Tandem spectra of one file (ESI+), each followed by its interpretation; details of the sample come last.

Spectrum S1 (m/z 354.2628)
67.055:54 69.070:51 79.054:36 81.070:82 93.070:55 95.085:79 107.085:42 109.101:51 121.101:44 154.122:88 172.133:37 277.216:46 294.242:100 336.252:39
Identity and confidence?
Unknown. It comes off at 328 s.

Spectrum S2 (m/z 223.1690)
67.055:32[C5H7+] 69.070:12[C5H9+] 79.054:16[C6H7+] 81.070:54[C6H9+] 93.070:23[C7H9+] 95.049:29[C6H7O+] 95.085:100[C7H11+] 107.085:24[C8H11+] 109.101:50[C8H13+] 121.101:26[C9H13+] 123.080:11[C8H11O+] 163.148:14[C12H19+] 205.158:15[C14H21O+] 223.169:42[C14H23O2+ precursor]
Annotation?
Ion formula C14H23O2+; adduct and structure open. It comes off at 330 s.

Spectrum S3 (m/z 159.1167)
67.055:3[C5H7+] 79.054:4[C6H7+] 81.070:4[C6H9+] 91.054:7[C7H7+] 93.070:2[C7H9+] 105.070:9[C8H9+] 117.070:32[C9H9+] 117.959:2 118.072:1 131.085:40[C10H11+] 132.089:2 144.093:2 157.101:2 159.117:100[C12H15+ precursor]
What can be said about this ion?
Ion formula C12H15+; adduct and structure open. It comes off at 344 s.

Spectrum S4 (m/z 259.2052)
105.070:29[C8H9+] 119.085:17[C9H11+] 131.085:17[C10H11+] 133.101:18[C10H13+] 143.085:17[C11H11+] 145.101:17[C11H13+] 147.117:24[C11H15+] 159.117:16[C12H15+] 161.132:34[C12H17+] 171.117:17[C13H15+] 173.132:22[C13H17+] 185.132:18[C14H17+] 241.195:31[C18H25+] 259.205:100[C18H27O+ precursor]
Which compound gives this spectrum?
Ion formula C18H27O+; adduct and structure open. Class: Fatty Acyls. It comes off at 344 s.

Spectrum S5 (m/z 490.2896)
57.070:1 67.055:1 71.086:1 81.070:2 86.096:16[C5H12N+] 95.085:1 104.107:100[C5H14NO+] 105.111:1 146.982:17[C2H5NaO4P+] 285.241:10[C17H33O3+] 431.216:40[C19H37NaO7P+] 432.220:3 490.288:9[C22H46NNaO7P+ precursor]
Best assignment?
Lipid LPC 14:0 (C22H46NO7P, [M+Na]+), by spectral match. It comes off at 340 s.

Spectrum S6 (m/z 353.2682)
67.054:46[C5H7+] 81.070:72[C6H9+] 93.070:41[C7H9+] 95.085:62[C7H11+] 107.085:34[C8H11+] 109.101:41[C8H13+] 121.101:39[C9H13+] 123.117:25[C9H15+] 135.117:37[C10H15+] 149.132:33[C11H17+] 159.117:23[C12H15+] 173.132:26[C13H17+] 243.210:25[C18H27+] 261.221:100[C18H29O+]
Which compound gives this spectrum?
Ion formula C21H37O4+; adduct and structure open. Class: Fatty Acyls. It comes off at 339 s.

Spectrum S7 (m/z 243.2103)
81.070:8[C6H9+] 109.101:8[C8H13+] 119.085:9[C9H11+] 121.101:12[C9H13+] 131.086:14[C10H11+] 133.101:12[C10H13+] 135.117:9[C10H15+] 145.101:13[C11H13+] 147.117:14[C11H15+] 159.117:13[C12H15+] 161.132:21[C12H17+] 173.132:19[C13H17+] 187.148:11[C14H19+] 243.211:100[C18H27+ precursor]
Identity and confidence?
Ion formula C18H27+; adduct and structure open. May be an in-source fragment of S6. It comes off at 339 s.

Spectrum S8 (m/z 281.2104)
67.055:31[C5H7+] 71.086:38[C5H11+] 79.054:16[C6H7+] 81.070:32[C6H9+] 93.070:20[C7H9+] 95.049:15[C6H7O+] 95.085:31[C7H11+] 99.080:30[C6H11O+] 107.086:14[C8H11+] 109.101:25[C8H13+] 137.096:21[C9H13O+] 151.112:47[C10H15O+] 263.200:64[C17H27O2+] 281.211:100[C17H29O3+ precursor]
Which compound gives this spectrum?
Level 3: related to FA 18:3;O, with -CH2 (-14.0157 Da). Formula C17H28O3, [M+H]+. Probably one CH2 fewer (demethylated form or lower homolog); the site is not known. The scaffold is a hypothesis. It comes off at 340 s.

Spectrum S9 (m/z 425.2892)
67.054:79[C5H7+] 69.034:35[C4H5O+] 69.070:48[C5H9+] 81.034:44[C5H5O+] 81.070:100[C6H9+] 83.086:34[C6H11+] 93.070:59[C7H9+] 95.085:98[C7H11+] 107.085:51[C8H11+] 109.101:63[C8H13+] 119.085:34[C9H11+] 121.101:46[C9H13+] 135.116:34[C10H15+] 147.117:32[C11H15+]
Which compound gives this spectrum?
Ion formula C24H41O6+; adduct and structure open. It comes off at 346 s.

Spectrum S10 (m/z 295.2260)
67.055:40[C5H7+] 69.070:29[C5H9+] 79.054:25[C6H7+] 81.070:48[C6H9+] 85.101:23[C6H13+] 93.070:43[C7H9+] 95.049:25[C6H7O+] 95.085:45[C7H11+] 107.085:27[C8H11+] 109.101:28[C8H13+] 151.112:36[C10H15O+] 165.127:36[C11H17O+] 277.216:97[C18H29O2+] 295.226:100[C18H31O3+ precursor]
What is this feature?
Ion formula C18H31O3+; adduct and structure open. It comes off at 334 s.

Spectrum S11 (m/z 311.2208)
55.055:47[C4H7+] 67.055:48[C5H7+] 69.070:42[C5H9+] 81.070:66[C6H9+] 83.086:54[C6H11+] 93.070:45[C7H9+] 95.085:53[C7H11+] 97.101:49[C7H13+] 107.085:38[C8H11+] 111.080:41[C7H11O+] 125.096:44[C8H13O+] 275.200:44[C18H27O2+] 293.210:100[C18H29O3+] 294.242:60
What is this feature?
Ion formula C18H31O4+; adduct and structure open. It comes off at 343 s.

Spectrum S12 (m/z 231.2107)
81.070:20[C6H9+] 91.054:18[C7H7+] 93.070:28[C7H9+] 95.085:17[C7H11+] 105.070:20[C8H9+] 107.085:18[C8H11+] 119.086:30[C9H11+] 121.101:26[C9H13+] 133.101:37[C10H13+] 135.117:20[C10H15+] 147.117:28[C11H15+] 149.132:19[C11H17+] 161.133:27[C12H17+] 231.211:100[C17H27+ precursor]
What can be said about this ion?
Ion formula C17H27+; adduct and structure open. It comes off at 336 s.

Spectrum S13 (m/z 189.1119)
55.055:28[C4H7+] 67.055:11[C5H7+] 69.034:8[C4H5O+] 69.070:6[C5H9+] 79.054:8[C6H7+] 81.070:10[C6H9+] 83.086:34[C6H11+] 91.054:5[C7H7+] 93.070:5[C7H9+] 97.101:100[C7H13+] 107.085:23[C8H11+] 125.096:80[C8H13O+] 135.080:6[C9H11O+] 189.112:25[C9H17O4+ precursor]
What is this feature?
Azelaic acid, C9H16O4, [M+H]+, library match (level 2). SMILES O=C(O)CCCCCCCC(=O)O Shorthand FA 9:1;O2. It comes off at 333 s.

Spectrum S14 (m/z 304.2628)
55.055:3[C4H7+] 67.055:9[C5H7+] 69.070:4[C5H9+] 79.054:3[C6H7+] 81.070:12[C6H9+] 93.070:5[C7H9+] 95.086:11[C7H11+] 98.060:9[C5H8NO+] 105.070:3[C8H9+] 107.085:4[C8H11+] 109.101:3[C8H13+] 119.085:2[C9H11+] 121.101:3[C9H13+] 304.263:100[C20H34NO+ precursor]
Which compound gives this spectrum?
Ion formula probably C20H34NO+. It comes off at 329 s.

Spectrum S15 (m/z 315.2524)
67.054:72[C5H7+] 69.070:33[C5H9+] 81.070:83[C6H9+] 83.086:56[C6H11+] 91.054:38[C7H7+] 93.070:65[C7H9+] 95.085:100[C7H11+] 99.080:43[C6H11O+] 105.070:45[C8H9+] 109.101:53[C8H13+] 119.086:38[C9H11+] 121.101:34[C9H13+] 147.117:43[C11H15+] 165.127:44[C11H17O+]
What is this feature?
Likely formula C18H34O4 ([M+H]+, ion C18H35O4+). It comes off at 334 s.

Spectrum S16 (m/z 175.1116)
67.055:6[C5H7+] 79.054:5[C6H7+] 81.070:8[C6H9+] 91.054:27[C7H7+] 93.070:5[C7H9+] 105.070:23[C8H9+] 119.085:32[C9H11+] 129.070:11[C10H9+] 131.085:10[C10H11+] 133.101:23[C10H13+] 142.078:4[C11H10+•] 147.117:14[C11H15+] 157.101:35[C12H13+] 175.112:100[C12H15O+ precursor]
Annotation?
Ion formula C12H15O+; adduct and structure open. It comes off at 329 s.

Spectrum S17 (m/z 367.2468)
67.055:11[C5H7+] 71.086:17 81.070:12[C6H9+] 93.070:9[C7H9+] 95.085:10[C7H11+] 99.080:12 107.086:9[C8H11+] 109.101:9[C8H13+] 125.096:8[C8H13O+] 151.112:28[C10H15O+] 177.127:22[C12H17O+] 275.200:34[C18H27O2+] 293.210:46[C18H29O3+] 367.246:100[C21H35O5+ precursor]
Annotation?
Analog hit: FA 18:2;O3 | [M+H-H2O]+ | delta +56.0262 | +C3H4O. Ion formula C21H35O5+. The formula is firmer than the structure. It comes off at 340 s.

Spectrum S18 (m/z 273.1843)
81.070:12[C6H9+] 95.085:11[C7H11+] 119.085:11[C9H11+] 123.080:11[C8H11O+] 133.065:15[C9H9O+] 145.101:11[C11H13+] 157.101:11[C12H13+] 171.117:12[C13H15+] 175.112:27[C12H15O+] 199.112:18[C14H15O+] 217.122:28[C14H17O2+] 245.190:35[C17H25O+] 255.174:20[C18H23O+] 273.185:100[C18H25O2+ precursor]
What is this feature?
Ion formula C18H25O2+; adduct and structure open. It comes off at 334 s.

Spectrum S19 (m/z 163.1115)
67.055:9[C5H7+] 79.054:14[C6H7+] 81.070:30[C6H9+] 91.054:9[C7H7+] 93.070:26[C7H9+] 95.086:18[C7H11+] 107.049:27[C7H7O+] 107.085:28[C8H11+] 113.964:8 121.065:16[C8H9O+] 121.101:25[C9H13+] 135.117:8[C10H15+] 145.101:7[C11H13+] 163.112:100[C11H15O+ precursor]
Identity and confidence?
Ion formula C11H15O+; adduct and structure open. It comes off at 335 s.

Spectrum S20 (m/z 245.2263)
62.060:22 67.054:25[C5H7+] 81.070:35[C6H9+] 93.070:23[C7H9+] 95.086:30[C7H11+] 107.086:24[C8H11+] 119.085:22[C9H11+] 121.101:37[C9H13+] 133.101:35[C10H13+] 147.117:33[C11H15+] 161.132:38[C12H17+] 163.148:22[C12H19+] 175.148:23[C13H19+] 245.226:100[C18H29+ precursor]
Annotation?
Ion formula C18H29+; adduct and structure open. It comes off at 341 s.
Chance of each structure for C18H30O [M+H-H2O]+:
  octadeca-7,9,12,15-tetraen-6-ol, CCC=CCC=CCC=CC=CC(O)CCCCC, p=0.44
  octadeca-3,6,10,12-tetraen-9-ol, CCC=CCC=CCC(O)C=CC=CCCCCC, p=0.06
  octadeca-4,6,9,12-tetraen-3-ol, CCCCCC=CCC=CCC=CC=CC(O)CC, p=0.04
  not listed, p=0.46

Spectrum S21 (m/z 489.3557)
67.054:21[C5H7+] 69.070:17[C5H9+] 81.070:39[C6H9+] 93.070:21[C7H9+] 95.085:33[C7H11+] 97.101:19[C7H13+] 109.101:18[C8H13+] 119.085:18[C9H11+] 121.101:20[C9H13+] 131.085:16[C10H11+] 145.101:16[C11H13+] 184.073:100[C9H12O4+•] 471.345:24[C30H47O4+] 489.358:30[C30H49O5+ precursor]
What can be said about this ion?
The ion is best explained as C30H49O5+. It comes off at 343 s.

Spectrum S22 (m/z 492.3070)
60.081:6[C3H10N+] 67.055:3 69.070:1 81.070:3 86.096:20[C5H12N+] 95.085:3 104.107:81[C5H14NO+] 119.086:1 125.000:8[C2H6O4P+] 184.073:100[C5H15NO4P+] 185.077:1 474.296:4[C24H45NO6P+] 492.306:10[C24H47NO7P+ precursor]
What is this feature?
Level 3: LPC 16:2 | C24H46NO7P | [M+H]+. It comes off at 330 s.

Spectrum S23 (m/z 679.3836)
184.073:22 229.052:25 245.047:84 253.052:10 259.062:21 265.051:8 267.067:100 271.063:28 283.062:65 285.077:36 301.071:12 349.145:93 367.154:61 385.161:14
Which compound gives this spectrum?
No confident match or formula. It comes off at 343 s.

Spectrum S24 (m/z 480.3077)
60.081:6[C3H10N+] 81.070:2 86.096:20[C5H12N+] 93.070:2 95.085:2 104.107:84[C5H14NO+] 105.110:2 125.000:9[C2H6O4P+] 172.133:7[C9H18NO2+] 184.073:100[C5H15NO4P+] 185.077:2 258.110:1 462.296:5 480.310:12[C23H47NO7P+ precursor]
Which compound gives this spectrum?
lysophosphatidylcholine; LPC 15:1; C23H46NO7P; [M+H]+. It comes off at 337 s.

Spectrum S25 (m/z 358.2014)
67.055:7[C5H7+] 69.070:14[C5H9+] 81.070:18[C6H9+] 83.086:8[C6H11+] 84.081:14[C5H10N+] 91.054:7[C7H7+] 95.085:15[C7H11+] 105.070:7[C8H9+] 109.101:13[C8H13+] 121.101:7[C9H13+] 156.036:7 294.185:19[C20H24NO+] 312.195:100[C20H26NO2+] 358.202:58[C21H28NO4+ precursor]
Annotation?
Ion formula C21H28NO4+; adduct and structure open. It comes off at 331 s.

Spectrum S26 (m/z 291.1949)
67.055:15[C5H7+] 79.054:13[C6H7+] 81.070:20[C6H9+] 93.070:18[C7H9+] 95.085:14[C7H11+] 107.049:25[C7H7O+] 107.085:12[C8H11+] 119.085:15[C9H11+] 135.080:12[C9H11O+] 149.096:12[C10H13O+] 163.112:15[C11H15O+] 245.190:14 273.185:19[C18H25O2+] 291.195:100[C18H27O3+ precursor]
Which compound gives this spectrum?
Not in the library, but it fragments like FA 18:4 offset by +13.9793 = +O -H2. Ion C18H27O3+, neutral C18H26O3. Suggests CH2 oxidized to a carbonyl. Treat the relationship as a lead only. It comes off at 332 s.

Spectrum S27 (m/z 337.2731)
55.055:31[C4H7+] 57.034:25[C3H5O+] 67.055:69[C5H7+] 69.070:56[C5H9+] 79.054:19[C6H7+] 81.070:95[C6H9+] 83.086:33[C6H11+] 93.070:29[C7H9+] 95.085:79[C7H11+] 97.101:21[C7H13+] 107.085:18[C8H11+] 109.101:33[C8H13+] 121.101:17[C9H13+] 337.274:100[C21H37O3+ precursor]
Annotation?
Ion formula C21H37O3+; adduct and structure open. It comes off at 345 s.

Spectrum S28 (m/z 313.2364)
67.055:68[C5H7+] 69.070:43[C5H9+] 81.070:70[C6H9+] 83.085:37[C6H11+] 91.054:45[C7H7+] 93.070:62[C7H9+] 95.085:100[C7H11+] 105.070:34[C8H9+] 107.085:51[C8H11+] 109.101:51[C8H13+] 121.101:49[C9H13+] 133.101:74[C10H13+] 147.116:39[C11H15+] 277.215:62[C18H29O2+]
What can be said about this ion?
Ion formula C18H33O4+; adduct and structure open. It comes off at 335 s.

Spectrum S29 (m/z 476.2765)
67.054:3 81.070:6[C6H9+] 91.054:3 93.070:3 95.085:11[C7H11+] 107.086:3 109.101:11[C8H13+] 121.101:3 125.096:3 133.101:4 147.081:3 296.782:3 304.263:100[C20H34NO+] 305.265:5
Best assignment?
Likely formula C23H42NO7P ([M+H]+, ion C23H43NO7P+). Class: Glycerophospholipids. It comes off at 330 s.
Chance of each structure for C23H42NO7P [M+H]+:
  GP-NAE 18:3, CCC=CCC=CCC=CCCCCCCCC(=O)NCCOP(=O)(O)OCC(O)CO, p=0.52
  not listed, p=0.48

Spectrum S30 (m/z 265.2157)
67.055:93[C5H7+] 79.054:15[C6H7+] 81.070:100[C6H9+] 93.070:19[C7H9+] 95.086:71[C7H11+] 107.086:16[C8H11+] 109.101:43[C8H13+] 121.101:17[C9H13+] 123.117:33[C9H15+] 135.117:17[C10H15+] 137.132:19[C10H17+] 149.133:13[C11H17+] 209.081:24 265.216:59[C17H29O2+ precursor]
What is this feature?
Ion formula C17H29O2+; adduct and structure open. It comes off at 338 s.

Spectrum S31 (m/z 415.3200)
69.070:21 107.085:12[C8H11+] 109.101:10[C8H13+] 121.101:16[C9H13+] 125.096:12 133.101:8[C10H13+] 147.117:13[C11H15+] 157.101:26[C12H13+] 159.117:13[C12H15+] 175.112:8[C12H15O+] 253.195:65[C19H25+] 271.205:100[C19H27O+] 272.209:8 415.323:14[C27H43O3+ precursor]
What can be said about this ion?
Neutral formula C27H42O3 ([M+H]+); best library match diosgenin, SMILES CC1CCC2(OC1)OC1CC3C4CC=C5CC(O)CCC5(C)C4CCC3(C)C1C2C. Compound class: Lipids and lipid-like molecules / Prenol lipids. It comes off at 338 s.

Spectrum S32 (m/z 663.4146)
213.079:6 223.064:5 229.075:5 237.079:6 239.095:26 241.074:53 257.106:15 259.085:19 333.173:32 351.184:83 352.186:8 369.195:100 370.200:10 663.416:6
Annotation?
No confident match or formula. It comes off at 329 s.

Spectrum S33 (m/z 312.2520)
67.054:19[C5H7+] 69.070:16[C5H9+] 81.070:25[C6H9+] 83.086:18[C6H11+] 93.070:18[C7H9+] 95.085:22[C7H11+] 107.085:12[C8H11+] 109.101:13[C8H13+] 121.101:12[C9H13+] 133.101:14[C10H13+] 277.215:12[C18H29O2+] 292.226:22 294.242:100[C18H32NO2+] 312.253:25[C18H34NO3+ precursor]
Annotation?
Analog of FA 18:3;O; mass difference +17.0265, +H3N. Ion formula C18H34NO3+. The formula is firmer than the structure. It comes off at 337 s.

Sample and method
Source given for the study: C57BL/6N
Instrument: Q Exactive
Time: surgery
Material: control food
Extract: methanol-water (1:1)
Latitude and longitude as deposited: 42.06 N, 87.67 W
Method: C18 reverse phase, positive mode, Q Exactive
Study: ONR Primary - Stool
MassIVE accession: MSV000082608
